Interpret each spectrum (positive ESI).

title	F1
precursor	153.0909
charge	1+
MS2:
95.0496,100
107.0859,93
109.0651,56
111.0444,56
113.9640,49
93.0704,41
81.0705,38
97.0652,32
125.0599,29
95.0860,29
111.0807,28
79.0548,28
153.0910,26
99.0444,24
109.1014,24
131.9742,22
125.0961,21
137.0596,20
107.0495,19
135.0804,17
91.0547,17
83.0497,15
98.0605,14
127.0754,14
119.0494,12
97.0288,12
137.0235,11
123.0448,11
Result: Composition C9H13O2+; not identified further. Estimated probability 1.00. Retention time: 75 s.
Assigned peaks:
79.0548 C6H7+ (C3H6O2 lost)
81.0705 C6H9+ (C3H4O2 lost)
83.0497 C5H7O+ (C4H6O lost)
91.0547 C7H7+ (C2H6O2 lost)
93.0704 C7H9+ (C2H4O2 lost)
95.0496 C6H7O+ (C3H6O lost)
95.0860 C7H11+ (C2H2O2 lost)
97.0288 C5H5O2+ (C4H8 lost)
97.0652 C6H9O+ (C3H4O lost)
99.0444 C5H7O2+ (C4H6 lost)
107.0495 C7H7O+ (C2H6O lost)
107.0859 C8H11+ (CH2O2 lost)
109.0651 C7H9O+ (C2H4O lost)
109.1014 C8H13+ (CO2 lost)
111.0444 C6H7O2+ (C3H6 lost)
111.0807 C7H11O+ (C2H2O lost)
119.0494 C8H7O+ (CH6O lost)
123.0448 C7H7O2+ (C2H6 lost)
125.0599 C7H9O2+ (C2H4 lost)
127.0754 C7H11O2+ (C2H2 lost)
137.0596 C8H9O2+ (CH4 lost)
153.0910 C9H13O2+ (precursor)

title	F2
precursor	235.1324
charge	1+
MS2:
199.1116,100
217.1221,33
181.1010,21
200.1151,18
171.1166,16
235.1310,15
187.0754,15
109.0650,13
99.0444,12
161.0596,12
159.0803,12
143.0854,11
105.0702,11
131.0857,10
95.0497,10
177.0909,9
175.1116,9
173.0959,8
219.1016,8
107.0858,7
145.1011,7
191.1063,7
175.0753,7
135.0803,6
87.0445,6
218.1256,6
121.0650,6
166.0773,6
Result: Composition C14H19O3+; not identified further. Estimated probability 1.00. Retention time: 129 s.
Assigned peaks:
87.0445 C4H7O2+
95.0497 C6H7O+
99.0444 C5H7O2+
105.0702 C8H9+
107.0858 C8H11+
109.0650 C7H9O+
121.0650 C8H9O+
131.0857 C10H11+
143.0854 C11H11+ (C3H8O3 lost)
145.1011 C11H13+ (C3H6O3 lost)
159.0803 C11H11O+ (C3H8O2 lost)
161.0596 C10H9O2+ (C4H10O lost)
171.1166 C13H15+ (CH2O2 + H2O lost)
173.0959 C12H13O+ (C2H6O2 lost)
175.0753 C11H11O2+ (C3H8O lost)
175.1116 C12H15O+ (C2H4O2 lost)
177.0909 C11H13O2+ (C3H6O lost)
181.1010 C14H13+ (3 H2O lost)
187.0754 C12H11O2+ (C2H8O lost)
191.1063 C12H15O2+ (C2H4O lost)
199.1116 C14H15O+ (2 H2O lost)
217.1221 C14H17O2+ (H2O lost)
219.1016 C13H15O3+ (CH4 lost)
235.1310 C14H19O3+ (precursor)

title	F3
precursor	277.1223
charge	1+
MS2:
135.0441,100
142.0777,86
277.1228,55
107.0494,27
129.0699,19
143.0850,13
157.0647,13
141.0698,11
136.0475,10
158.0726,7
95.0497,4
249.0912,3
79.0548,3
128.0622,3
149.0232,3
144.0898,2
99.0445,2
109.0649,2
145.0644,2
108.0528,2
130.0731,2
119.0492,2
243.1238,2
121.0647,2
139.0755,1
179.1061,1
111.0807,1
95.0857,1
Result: Composition C19H17O2+; not identified further. Estimated probability 0.99. Retention time: 101 s.
Assigned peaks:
95.0497 C6H7O+
107.0494 C7H7O+
129.0699 C10H9+
135.0441 C8H7O2+
141.0698 C11H9+
142.0777 C11H10+•
143.0850 C11H11+
157.0647 C11H9O+
277.1228 C19H17O2+ (precursor)

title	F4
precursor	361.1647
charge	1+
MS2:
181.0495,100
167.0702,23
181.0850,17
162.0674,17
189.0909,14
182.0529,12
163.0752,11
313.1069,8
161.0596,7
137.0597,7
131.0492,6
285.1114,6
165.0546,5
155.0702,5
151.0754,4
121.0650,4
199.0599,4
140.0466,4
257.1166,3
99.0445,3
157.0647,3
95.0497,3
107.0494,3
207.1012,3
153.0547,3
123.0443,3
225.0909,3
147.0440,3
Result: Ion C20H25O6+, likely [M+H]+ of C20H24O6; structure open. Estimated probability 0.95. Retention time: 153 s.
Assigned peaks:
131.0492 C9H7O+
137.0597 C8H9O2+
155.0702 C8H11O3+
161.0596 C10H9O2+
162.0674 C10H10O2+•
163.0752 C10H11O2+
165.0546 C9H9O3+
167.0702 C9H11O3+
181.0495 C9H9O4+
189.0909 C12H13O2+
285.1114 C17H17O4+ (C3H8O2 lost)
313.1069 C18H17O5+ (C2H8O lost)

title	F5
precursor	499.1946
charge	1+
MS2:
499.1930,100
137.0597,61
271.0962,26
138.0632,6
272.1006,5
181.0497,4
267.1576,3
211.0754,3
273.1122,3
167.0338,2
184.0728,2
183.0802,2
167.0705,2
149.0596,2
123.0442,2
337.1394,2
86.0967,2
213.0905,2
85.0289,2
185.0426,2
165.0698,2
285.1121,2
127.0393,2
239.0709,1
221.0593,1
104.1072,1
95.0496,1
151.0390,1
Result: Ion C25H32NaO9+, likely [M+Na]+ of C25H32O9; structure open. Another ion of the same compound would help confirm this. Estimated probability 0.92. Retention time: 137 s.
Assigned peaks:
137.0597 C8H9O2+
167.0338 C8H7O4+
181.0497 C9H9O4+
211.0754 C14H11O2+
267.1576 C13H24NaO4+
271.0962 C16H15O4+
273.1122 C16H17O4+
499.1930 C25H32NaO9+ (precursor)

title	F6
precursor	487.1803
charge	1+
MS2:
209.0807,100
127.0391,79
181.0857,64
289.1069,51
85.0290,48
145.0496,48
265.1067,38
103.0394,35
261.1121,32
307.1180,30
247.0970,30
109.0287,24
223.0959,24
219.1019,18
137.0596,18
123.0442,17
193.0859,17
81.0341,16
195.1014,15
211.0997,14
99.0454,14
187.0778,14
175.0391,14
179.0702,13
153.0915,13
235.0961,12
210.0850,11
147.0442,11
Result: Composition C22H31O12+; not identified further. Estimated probability 0.98. Retention time: 123 s.
Assigned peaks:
81.0341 C5H5O+
85.0290 C4H5O2+
103.0394 C4H7O3+
109.0287 C6H5O2+
123.0442 C7H7O2+
127.0391 C6H7O3+
137.0596 C8H9O2+
145.0496 C6H9O4+
147.0442 C9H7O2+
153.0915 C9H13O2+
175.0391 C10H7O3+
179.0702 C10H11O3+
181.0857 C10H13O3+
193.0859 C11H13O3+
195.1014 C11H15O3+
209.0807 C11H13O4+
219.1019 C13H15O3+
223.0959 C12H15O4+
235.0961 C13H15O4+
247.0970 C14H15O4+
261.1121 C15H17O4+
265.1067 C14H17O5+
289.1069 C16H17O5+
307.1180 C16H19O6+

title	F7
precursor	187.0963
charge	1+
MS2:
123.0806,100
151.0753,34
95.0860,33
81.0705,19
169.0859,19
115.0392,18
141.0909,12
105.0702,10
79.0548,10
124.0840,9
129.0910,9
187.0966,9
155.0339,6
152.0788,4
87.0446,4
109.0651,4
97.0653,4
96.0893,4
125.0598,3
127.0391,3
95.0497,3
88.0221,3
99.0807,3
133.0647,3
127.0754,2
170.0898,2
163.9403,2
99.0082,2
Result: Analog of Azelaic acid (O=C(O)CCCCCCCC(=O)O); mass difference -2.0157, -H2. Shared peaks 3, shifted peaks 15. That gives C9H14O4 ([M+H]+). The formula is firmer than the structure. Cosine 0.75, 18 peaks. Retention time: 93 s.
Assigned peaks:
79.0548 C6H7+
81.0705 C6H9+
87.0446 C4H7O2+
95.0860 C7H11+ (C2H4O4 lost)
99.0807 C6H11O+ (C3H4O3 lost)
105.0702 C8H9+ (CH6O4 lost)
109.0651 C7H9O+ (C2H6O3 lost)
133.0647 C9H9O+ (3 H2O lost)
141.0909 C8H13O2+ (CH2O2 lost)
151.0753 C9H11O2+ (2 H2O lost)
169.0859 C9H13O3+ (H2O lost)
187.0966 C9H15O4+ (precursor)

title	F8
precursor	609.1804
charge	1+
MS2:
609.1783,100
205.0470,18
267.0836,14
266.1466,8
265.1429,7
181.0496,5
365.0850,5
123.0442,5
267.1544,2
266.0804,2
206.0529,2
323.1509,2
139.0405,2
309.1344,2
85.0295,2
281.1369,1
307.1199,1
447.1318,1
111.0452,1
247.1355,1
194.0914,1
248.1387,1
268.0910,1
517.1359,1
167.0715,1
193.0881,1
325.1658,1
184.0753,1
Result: Ion C26H34NaO15+, likely [M+Na]+ of C26H34O15; structure open. Likely class: Tannins. Estimated probability 0.95. Retention time: 125 s.
Chance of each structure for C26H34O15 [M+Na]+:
COc1cc(C(=O)OCC2OC(OC(CO)C(O)c3cc(OC)c(O)c(OC)c3)C(O)C(O)C2O)cc(OC)c1O, p=31%
COc1cc(C(=O)OCC2OC(Oc3c(OC)cc(C(O)C(O)CO)cc3OC)C(O)C(O)C2O)cc(OC)c1O (in silico), p=11%
something else, p=58%
Assigned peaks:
123.0442 C7H7O2+
181.0496 C9H9O4+
205.0470 C9H10NaO4+
265.1429 C15H21O4+
267.0836 C11H16NaO6+
281.1369 C13H22NaO5+
309.1344 C16H21O6+
325.1658 C17H25O6+
365.0850 C15H18NaO9+
517.1359 C25H25O12+ (CH9NaO3 lost)
609.1783 C26H34NaO15+ (precursor)

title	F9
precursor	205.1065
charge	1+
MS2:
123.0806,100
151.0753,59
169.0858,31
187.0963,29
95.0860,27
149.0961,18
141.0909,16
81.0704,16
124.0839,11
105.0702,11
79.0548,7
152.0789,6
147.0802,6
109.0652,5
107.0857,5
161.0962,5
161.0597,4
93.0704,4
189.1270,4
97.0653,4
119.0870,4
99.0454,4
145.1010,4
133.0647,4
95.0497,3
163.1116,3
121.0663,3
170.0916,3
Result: Ion C9H17O5+, likely [M+H]+ of C9H16O5; structure open. Estimated probability 0.99. Retention time: 97 s.
Assigned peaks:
79.0548 C6H7+
81.0704 C6H9+
93.0704 C7H9+
95.0860 C7H11+
105.0702 C8H9+
107.0857 C8H11+ (CH6O5 lost)
109.0652 C7H9O+ (C2H8O4 lost)
141.0909 C8H13O2+ (CH2O2 + H2O lost)
151.0753 C9H11O2+ (3 H2O lost)
169.0858 C9H13O3+ (2 H2O lost)
187.0963 C9H15O4+ (H2O lost)

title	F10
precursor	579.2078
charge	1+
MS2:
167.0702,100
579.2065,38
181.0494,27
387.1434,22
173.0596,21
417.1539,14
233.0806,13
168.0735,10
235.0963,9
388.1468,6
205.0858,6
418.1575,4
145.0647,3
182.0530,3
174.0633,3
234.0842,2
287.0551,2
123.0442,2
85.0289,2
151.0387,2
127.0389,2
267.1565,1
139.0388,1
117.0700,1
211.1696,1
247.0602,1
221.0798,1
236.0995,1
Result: Composition C28H35O13+; not identified further. Estimated probability 1.00. Retention time: 152 s.
Chance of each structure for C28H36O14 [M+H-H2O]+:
COc1cc(C2OCC3(OC4OC(CO)C(O)C(O)C4O)C(c4cc(OC)c(O)c(OC)c4)OCC23)cc(OC)c1O, p=15%
something else, p=85%
Assigned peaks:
167.0702 C9H11O3+
173.0596 C11H9O2+
181.0494 C9H9O4+
205.0858 C12H13O3+
233.0806 C13H13O4+
235.0963 C13H15O4+
387.1434 C21H23O7+
417.1539 C22H25O8+
579.2065 C28H35O13+ (precursor)

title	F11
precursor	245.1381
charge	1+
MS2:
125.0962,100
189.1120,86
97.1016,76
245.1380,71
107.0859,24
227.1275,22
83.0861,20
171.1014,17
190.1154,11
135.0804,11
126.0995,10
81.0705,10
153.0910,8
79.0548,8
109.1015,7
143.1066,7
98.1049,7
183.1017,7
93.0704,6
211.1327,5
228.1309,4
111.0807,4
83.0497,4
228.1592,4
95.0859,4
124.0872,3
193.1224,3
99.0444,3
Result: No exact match. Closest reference: Azelaic acid, O=C(O)CCCCCCCC(=O)O ([M+H]+ 189.1121), shifted by +56.0262 (+C3H4O). (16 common, 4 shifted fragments) Formula C12H20O5, [M+H]+. The link is tentative. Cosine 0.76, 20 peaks. Retention time: 155 s.
Assigned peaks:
79.0548 C6H7+
81.0705 C6H9+
83.0497 C5H7O+
83.0861 C6H11+
93.0704 C7H9+
97.1016 C7H13+
107.0859 C8H11+
109.1015 C8H13+
111.0807 C7H11O+
143.1066 C8H15O2+
153.0910 C9H13O2+ (C3H8O3 lost)
171.1014 C9H15O3+ (C3H6O2 lost)
189.1120 C9H17O4+ (C3H4O lost)
227.1275 C12H19O4+ (H2O lost)
245.1380 C12H21O5+ (precursor)

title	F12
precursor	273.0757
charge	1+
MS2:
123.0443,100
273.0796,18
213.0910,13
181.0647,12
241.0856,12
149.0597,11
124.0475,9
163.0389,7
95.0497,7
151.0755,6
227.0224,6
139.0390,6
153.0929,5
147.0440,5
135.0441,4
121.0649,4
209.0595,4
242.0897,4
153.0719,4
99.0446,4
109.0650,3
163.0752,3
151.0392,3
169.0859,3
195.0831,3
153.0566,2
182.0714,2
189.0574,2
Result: Composition C15H13O5+; not identified further. Estimated probability 0.97. Retention time: 104 s.
Assigned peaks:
95.0497 C6H7O+
121.0649 C8H9O+
123.0443 C7H7O2+
135.0441 C8H7O2+
139.0390 C7H7O3+
147.0440 C9H7O2+
149.0597 C9H9O2+
163.0389 C9H7O3+
181.0647 C13H9O+ (C2H4O4 lost)
209.0595 C14H9O2+ (CH2O2 + H2O lost)

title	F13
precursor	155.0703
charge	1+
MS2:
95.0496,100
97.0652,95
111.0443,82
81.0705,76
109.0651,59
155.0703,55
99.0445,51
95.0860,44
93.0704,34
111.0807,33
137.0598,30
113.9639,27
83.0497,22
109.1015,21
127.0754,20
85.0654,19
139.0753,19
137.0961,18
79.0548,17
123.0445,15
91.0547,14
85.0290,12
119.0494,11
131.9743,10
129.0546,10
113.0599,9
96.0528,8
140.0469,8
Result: Composition C8H11O3+; not identified further. Estimated probability 1.00. Retention time: 84 s.
Assigned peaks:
79.0548 C6H7+ (C2H4O3 lost)
81.0705 C6H9+ (C2H2O3 lost)
83.0497 C5H7O+ (C3H4O2 lost)
85.0290 C4H5O2+ (C4H6O lost)
85.0654 C5H9O+ (C3H2O2 lost)
91.0547 C7H7+ (CH2O2 + H2O lost)
93.0704 C7H9+ (CH2O3 lost)
95.0496 C6H7O+ (C2H4O2 lost)
97.0652 C6H9O+ (C2H2O2 lost)
99.0445 C5H7O2+ (C3H4O lost)
109.0651 C7H9O+ (CH2O2 lost)
111.0443 C6H7O2+ (C2H4O lost)
111.0807 C7H11O+ (CO2 lost)
113.0599 C6H9O2+ (C2H2O lost)
119.0494 C8H7O+ (2 H2O lost)
123.0445 C7H7O2+ (CH4O lost)
127.0754 C7H11O2+ (CO lost)
129.0546 C6H9O3+ (C2H2 lost)
137.0598 C8H9O2+ (H2O lost)
155.0703 C8H11O3+ (precursor)

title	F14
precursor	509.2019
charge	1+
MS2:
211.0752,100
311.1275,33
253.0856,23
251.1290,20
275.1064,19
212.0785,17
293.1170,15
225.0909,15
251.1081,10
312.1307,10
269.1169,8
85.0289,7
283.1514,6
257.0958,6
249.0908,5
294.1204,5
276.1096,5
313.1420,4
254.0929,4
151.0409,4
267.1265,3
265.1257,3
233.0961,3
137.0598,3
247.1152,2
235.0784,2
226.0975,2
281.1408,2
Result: Ion C25H33O11+, likely [M+H]+ of C25H32O11; structure open. Estimated probability 0.93. Retention time: 119 s.
Assigned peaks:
85.0289 C4H5O2+
211.0752 C14H11O2+
225.0909 C15H13O2+
249.0908 C17H13O2+
253.0856 C16H13O3+
257.0958 C19H13O+
269.1169 C17H17O3+
275.1064 C19H15O2+
311.1275 C19H19O4+

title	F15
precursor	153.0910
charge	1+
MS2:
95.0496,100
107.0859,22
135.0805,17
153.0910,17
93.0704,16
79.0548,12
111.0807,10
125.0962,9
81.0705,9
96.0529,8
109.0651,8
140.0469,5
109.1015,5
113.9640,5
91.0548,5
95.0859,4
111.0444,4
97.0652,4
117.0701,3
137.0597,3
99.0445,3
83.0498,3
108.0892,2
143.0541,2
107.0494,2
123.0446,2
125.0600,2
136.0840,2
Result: Composition C9H13O2+; not identified further. Estimated probability 1.00. Retention time: 119 s.
Assigned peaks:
79.0548 C6H7+ (C3H6O2 lost)
81.0705 C6H9+ (C3H4O2 lost)
91.0548 C7H7+ (C2H6O2 lost)
93.0704 C7H9+ (C2H4O2 lost)
95.0496 C6H7O+ (C3H6O lost)
95.0859 C7H11+ (C2H2O2 lost)
107.0859 C8H11+ (CH2O2 lost)
109.0651 C7H9O+ (C2H4O lost)
109.1015 C8H13+ (CO2 lost)
111.0807 C7H11O+ (C2H2O lost)
153.0910 C9H13O2+ (precursor)

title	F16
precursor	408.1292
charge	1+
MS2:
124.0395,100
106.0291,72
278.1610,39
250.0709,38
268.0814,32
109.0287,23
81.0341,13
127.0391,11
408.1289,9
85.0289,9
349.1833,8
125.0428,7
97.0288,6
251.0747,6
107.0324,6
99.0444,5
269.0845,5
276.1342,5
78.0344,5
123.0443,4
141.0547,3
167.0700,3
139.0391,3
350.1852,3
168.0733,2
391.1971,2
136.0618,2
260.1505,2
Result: Ion C19H22NO9+, likely [M+H]+ of C19H21NO9; structure open. Likely class: Organooxygen compounds. Estimated probability 0.96. Retention time: 125 s.
Chance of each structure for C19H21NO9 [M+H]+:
COc1cc(O)ccc1OC1OC(COC(=O)c2cccnc2)C(O)C(O)C1O (in silico), p=7%
COc1cc(OC2OC(COC(=O)c3cccnc3)C(O)C(O)C2O)ccc1O (in silico), p=3%
something else, p=90%
Assigned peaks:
78.0344 C5H4N+
81.0341 C5H5O+
85.0289 C4H5O2+
97.0288 C5H5O2+
99.0444 C5H7O2+
106.0291 C6H4NO+
109.0287 C6H5O2+
123.0443 C7H7O2+
124.0395 C6H6NO2+
127.0391 C6H7O3+
250.0709 C12H12NO5+
268.0814 C12H14NO6+
408.1289 C19H22NO9+ (precursor)

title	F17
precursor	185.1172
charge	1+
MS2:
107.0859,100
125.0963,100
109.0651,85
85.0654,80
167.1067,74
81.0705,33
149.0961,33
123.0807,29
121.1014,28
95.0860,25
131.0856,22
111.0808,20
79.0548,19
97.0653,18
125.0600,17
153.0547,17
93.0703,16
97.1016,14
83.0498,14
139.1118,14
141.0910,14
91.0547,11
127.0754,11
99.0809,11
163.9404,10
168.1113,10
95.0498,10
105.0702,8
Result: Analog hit: 6-[(2Z)-pent-2-en-1-yl]oxan-2-one | CCC=CCC1CCCC(=O)O1 | [M+H]+ | delta +15.9949 | +O. (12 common, 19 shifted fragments) Ion C10H17O3+, neutral C10H16O3. Treat the relationship as a lead only. Retention time: 86 s.
Assigned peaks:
79.0548 C6H7+
81.0705 C6H9+
83.0498 C5H7O+
85.0654 C5H9O+
91.0547 C7H7+ (C3H10O3 lost)
93.0703 C7H9+ (C3H8O3 lost)
95.0498 C6H7O+ (C4H10O2 lost)
95.0860 C7H11+ (C3H6O3 lost)
97.0653 C6H9O+ (C4H8O2 lost)
97.1016 C7H13+ (C3H4O3 lost)
99.0809 C6H11O+ (C4H6O2 lost)
105.0702 C8H9+ (C2H8O3 lost)
107.0859 C8H11+ (C2H6O3 lost)
109.0651 C7H9O+ (C3H8O2 lost)
111.0808 C7H11O+ (C3H6O2 lost)
125.0600 C7H9O2+ (C3H8O lost)
127.0754 C7H11O2+ (C3H6O lost)
139.1118 C9H15O+ (CH2O2 lost)
141.0910 C8H13O2+ (C2H4O lost)
167.1067 C10H15O2+ (H2O lost)

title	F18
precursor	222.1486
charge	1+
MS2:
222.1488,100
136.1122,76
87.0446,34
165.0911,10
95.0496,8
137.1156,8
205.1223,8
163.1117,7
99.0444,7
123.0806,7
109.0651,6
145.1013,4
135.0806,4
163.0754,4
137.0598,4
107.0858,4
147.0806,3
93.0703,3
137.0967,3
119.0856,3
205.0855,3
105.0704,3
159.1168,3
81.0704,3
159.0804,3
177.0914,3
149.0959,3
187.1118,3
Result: Composition C13H20NO2+; not identified further. Estimated probability 1.00. Retention time: 108 s.
Assigned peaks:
87.0446 C4H7O2+
93.0703 C7H9+
95.0496 C6H7O+
99.0444 C5H7O2+
107.0858 C8H11+
109.0651 C7H9O+
119.0856 C9H11+
136.1122 C9H14N+ (C4H6O2 lost)
137.0598 C8H9O2+ (C5H11N lost)
137.0967 C9H13O+ (C4H7NO lost)
145.1013 C11H13+ (C2H7NO2 lost)
147.0806 C10H11O+ (C3H9NO lost)
163.0754 C10H11O2+ (C3H9N lost)
163.1117 C11H15O+ (C2H5NO lost)
165.0911 C10H13O2+ (C3H7N lost)
205.1223 C13H17O2+ (NH3 lost)
222.1488 C13H20NO2+ (precursor)

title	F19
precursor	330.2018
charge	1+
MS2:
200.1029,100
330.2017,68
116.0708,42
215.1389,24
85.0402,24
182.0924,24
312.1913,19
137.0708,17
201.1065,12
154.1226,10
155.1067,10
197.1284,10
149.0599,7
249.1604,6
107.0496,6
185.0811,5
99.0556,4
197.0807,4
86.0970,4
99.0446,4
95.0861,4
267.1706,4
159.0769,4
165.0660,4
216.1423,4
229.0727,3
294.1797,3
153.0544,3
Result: Formula only (level 4): C15H27N3O5, [M+H]+. Retention time: 114 s.
Assigned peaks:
85.0402 C3H5N2O+
99.0556 C4H7N2O+
107.0496 C7H7O+
116.0708 C5H10NO2+
137.0708 C7H9N2O+
149.0599 C9H9O2+
154.1226 C9H16NO+
155.1067 C9H15O2+
182.0924 C8H12N3O2+
185.0811 C9H13O4+
197.0807 C10H13O4+
197.1284 C10H17N2O2+
200.1029 C8H14N3O3+
215.1389 C10H19N2O3+
249.1604 C14H21N2O2+ (CH7NO3 lost)
312.1913 C15H26N3O4+ (H2O lost)
330.2017 C15H28N3O5+ (precursor)

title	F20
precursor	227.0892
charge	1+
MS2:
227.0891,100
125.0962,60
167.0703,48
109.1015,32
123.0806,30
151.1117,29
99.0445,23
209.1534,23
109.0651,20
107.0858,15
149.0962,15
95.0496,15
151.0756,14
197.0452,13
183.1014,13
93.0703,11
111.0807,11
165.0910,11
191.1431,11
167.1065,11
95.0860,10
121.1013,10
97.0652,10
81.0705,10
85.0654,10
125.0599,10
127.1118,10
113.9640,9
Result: Ion C9H16NaO5+, likely [M+Na]+ of C9H16O5; structure open. Another ion of the same compound would help confirm this. Estimated probability 0.92. Retention time: 96 s.
Assigned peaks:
81.0705 C6H9+
85.0654 C5H9O+
93.0703 C7H9+
95.0496 C6H7O+
95.0860 C7H11+
97.0652 C6H9O+
99.0445 C5H7O2+
107.0858 C8H11+
109.0651 C7H9O+
109.1015 C8H13+
111.0807 C7H11O+
125.0599 C7H9O2+
151.0756 C9H11O2+ (H5NaO3 lost)
167.0703 C9H11O3+ (H5NaO2 lost)
227.0891 C9H16NaO5+ (precursor)

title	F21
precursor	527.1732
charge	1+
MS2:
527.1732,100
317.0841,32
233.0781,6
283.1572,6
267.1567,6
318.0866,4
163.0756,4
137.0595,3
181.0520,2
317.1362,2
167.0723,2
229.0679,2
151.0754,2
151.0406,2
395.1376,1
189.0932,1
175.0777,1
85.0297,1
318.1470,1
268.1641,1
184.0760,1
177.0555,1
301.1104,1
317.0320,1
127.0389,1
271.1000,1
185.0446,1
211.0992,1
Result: Ion C22H32NaO13+, likely [M+Na]+ of C22H32O13; structure open. Estimated probability 0.98. Retention time: 135 s.
Chance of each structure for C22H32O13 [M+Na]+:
COc1cc(C=CCO)cc(OC)c1OC1OC(COC2OCC(O)(CO)C2O)C(O)C(O)C1O, p=18%
something else, p=82%
Assigned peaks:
137.0595 C8H9O2+
151.0754 C9H11O2+
163.0756 C10H11O2+
229.0679 C8H14NaO6+
233.0781 C11H14NaO4+
267.1567 C13H24NaO4+
317.0841 C11H18NaO9+
317.1362 C16H22NaO5+
527.1732 C22H32NaO13+ (precursor)

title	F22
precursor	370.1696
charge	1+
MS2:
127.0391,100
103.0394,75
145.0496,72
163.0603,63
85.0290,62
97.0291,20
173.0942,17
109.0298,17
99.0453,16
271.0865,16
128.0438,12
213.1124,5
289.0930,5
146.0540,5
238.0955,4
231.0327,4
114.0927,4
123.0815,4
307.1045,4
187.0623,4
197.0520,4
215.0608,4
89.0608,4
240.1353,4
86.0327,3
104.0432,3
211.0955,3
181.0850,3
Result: Ion C14H28NO10+, likely [M+NH4]+ of C14H24O10; structure open. Estimated probability 0.98. Retention time: 74 s.
Chance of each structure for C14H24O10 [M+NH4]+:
CCOC1OC(COC(=O)CC(C)(O)CC(=O)O)C(O)C(O)C1O, p=23%
CCOC1OC(CO)C(OC(=O)CC(C)(O)CC(=O)O)C(O)C1O, p=7%
something else, p=70%
Assigned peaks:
85.0290 C4H5O2+
97.0291 C5H5O2+
103.0394 C4H7O3+
127.0391 C6H7O3+
145.0496 C6H9O4+
163.0603 C6H11O5+
213.1124 C11H17O4+
289.0930 C12H17O8+ (C2H11NO2 lost)

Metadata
Source given for the study: environmental samples
Mass spectrometer: Q-Exactive
Preparation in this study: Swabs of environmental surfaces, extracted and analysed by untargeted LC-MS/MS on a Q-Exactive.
Material: environmental swab
Setting: human habitat
Project: MS Human Habitat Group 2
Keywords: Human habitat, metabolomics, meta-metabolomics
